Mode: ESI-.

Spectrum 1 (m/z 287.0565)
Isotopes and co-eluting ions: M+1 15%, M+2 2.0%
> 30 % | 96.9599 125.0243 [C6H5O3-] 259.0609 [C14H11O5- (CO lost)] 287.0563 [precursor]
10–30 % | 151.0038 177.0558 201.0562 [C12H9O3- (C3H2O3 lost)] 215.0718 [C13H11O3- (C2O3 lost)] 243.0667 [C14H11O4- (CO2 lost)]
≤ 10 % | 178.9988
Result: Putatively Dihydrokaempferol (C15H12O6, [M-H]-): O=C1c2c(O)cc(O)cc2OC(c2ccc(O)cc2)C1O The spectrum does not separate it from Maesopsin (O=C1c2c(O)cc(O)cc2OC1(O)Cc1ccc(O)cc1). Class: Phenylpropanoids and polyketides > Flavonoids. RT 8.3 min. Energy setting: 30.

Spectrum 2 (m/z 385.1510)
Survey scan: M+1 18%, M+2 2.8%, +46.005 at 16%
> 30 % | 121.0294 [C7H5O2-] 385.1501 [precursor]
≤ 10 % | 59.0139 105.0555 122.0327
Result: C18H25O9-; most likely C18H26O9 as [M-H]-. No structure assigned. Likely class: Benzene and substituted derivatives. Confidence 0.96. RT 8.4 min. Energy setting: 30.
Structure candidates for C18H26O9 [M-H]-, most likely first: O=C(O)c1ccc(C(=O)OCCOCCOCCOCCOCCO)cc1 (in silico) (0.11) | O=C(O)c1ccccc1C(=O)OCCOCCOCCOCCOCCO (in silico) (0.07) | O=C(OCCOCCO)c1ccccc1C(=O)OCCOCCOCCO (0.03) | none of these (0.79)

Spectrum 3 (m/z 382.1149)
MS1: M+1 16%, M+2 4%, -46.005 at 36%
> 30 % | 175.0244 [C6H7O6-] 186.0553 [C11H8NO2-] 336.1089 [C16H18NO7- (CH2O2 lost)]
10–30 % | 116.0505 [C8H6N-] 146.0612 [C9H8NO-] 156.0459 [C10H6NO-] 158.0614 [C10H8NO-] 188.0717 [C11H10NO2-] 226.0507 277.0943 [C14H15NO5-•]
Result: Ion formula probably C17H20NO9-. Confidence 0.75. RT 8.4 min. Energy setting: 30.

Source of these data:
MS platform: Thermo Scientific Q Exactive Plus
Accession: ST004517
